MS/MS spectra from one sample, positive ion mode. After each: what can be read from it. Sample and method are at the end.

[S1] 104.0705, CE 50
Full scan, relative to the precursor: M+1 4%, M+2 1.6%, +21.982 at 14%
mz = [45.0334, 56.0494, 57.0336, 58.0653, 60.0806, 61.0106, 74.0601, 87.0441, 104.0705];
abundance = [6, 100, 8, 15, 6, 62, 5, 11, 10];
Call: Composition C4H10NO2+; not identified further. May be an in-source fragment. RT 128 s.
Peak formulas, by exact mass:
45.0334 C2H5O+ (loss of C2H5NO)
56.0494 C3H6N+ (loss of CH4O2)
57.0336 C3H5O+ (loss of CH5NO)
58.0653 C3H8N+ (loss of CH2O2)
60.0806 C3H10N+ (loss of CO2)
74.0601 C3H8NO+ (loss of CH2O)
87.0441 C4H7O2+ (loss of NH3)
104.0705 C4H10NO2+ (precursor)

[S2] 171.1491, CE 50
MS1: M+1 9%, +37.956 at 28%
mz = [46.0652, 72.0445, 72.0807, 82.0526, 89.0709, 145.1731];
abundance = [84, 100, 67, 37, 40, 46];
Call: Likely formula C9H18N2O ([M+H]+, ion C9H19N2O+). RT 131 s.
Peak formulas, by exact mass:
46.0652 C2H8N+
72.0445 C3H6NO+ (loss of C6H13N)
72.0807 C4H10N+ (loss of C5H9NO)
89.0709 C3H9N2O+ (loss of C6H10)

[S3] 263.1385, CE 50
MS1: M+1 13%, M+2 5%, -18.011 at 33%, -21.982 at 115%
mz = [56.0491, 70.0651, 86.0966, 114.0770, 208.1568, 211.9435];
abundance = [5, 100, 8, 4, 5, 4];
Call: Likely formula C14H18N2O3 ([M+H]+, ion C14H19N2O3+). RT 133 s.
Ranked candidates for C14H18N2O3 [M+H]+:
Prolylyphenylalanine, O=C(O)C(Cc1ccccc1)NC(=O)C1CCCN1 (0.16)
none of these (0.84)
Peak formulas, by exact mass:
56.0491 C3H6N+
70.0651 C4H8N+
86.0966 C5H12N+

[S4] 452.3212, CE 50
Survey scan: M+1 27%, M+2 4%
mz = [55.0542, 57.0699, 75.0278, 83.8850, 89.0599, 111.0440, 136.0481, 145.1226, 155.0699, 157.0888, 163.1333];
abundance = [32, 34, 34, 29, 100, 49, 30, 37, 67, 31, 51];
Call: Composition C22H46NO8+; not identified further. RT 134 s.
Peak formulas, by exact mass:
55.0542 C4H7+
57.0699 C4H9+
89.0599 C4H9O2+
111.0440 C6H7O2+
145.1226 C8H17O2+
155.0699 C8H11O3+
157.0888 C11H11N+•
163.1333 C8H19O3+

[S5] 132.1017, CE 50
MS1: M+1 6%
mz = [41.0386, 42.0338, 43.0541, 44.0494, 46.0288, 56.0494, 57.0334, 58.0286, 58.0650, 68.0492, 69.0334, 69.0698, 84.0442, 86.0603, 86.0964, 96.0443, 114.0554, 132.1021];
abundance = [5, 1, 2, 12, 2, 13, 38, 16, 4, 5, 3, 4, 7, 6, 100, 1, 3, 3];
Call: Composition C6H14NO2+; not identified further. Class: Carboxylic acids and derivatives. RT 150 s.
Peak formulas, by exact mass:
41.0386 C3H5+ (loss of C3H9NO2)
44.0494 C2H6N+ (loss of C4H8O2)
56.0494 C3H6N+ (loss of C3H8O2)
57.0334 C3H5O+ (loss of C3H9NO)
58.0286 C2H4NO+ (loss of C4H10O)
58.0650 C3H8N+ (loss of C3H6O2)
68.0492 C4H6N+ (loss of C2H8O2)
69.0698 C5H9+ (loss of CH5NO2)
84.0442 C4H6NO+ (loss of C2H8O)
86.0603 C4H8NO+ (loss of C2H6O)
86.0964 C5H12N+ (loss of CH2O2)
132.1021 C6H14NO2+ (precursor)

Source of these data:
MS platform: Thermo Orbitrap Exploris 240
Run type: blank
Run details: material: Bacterial cells
Project: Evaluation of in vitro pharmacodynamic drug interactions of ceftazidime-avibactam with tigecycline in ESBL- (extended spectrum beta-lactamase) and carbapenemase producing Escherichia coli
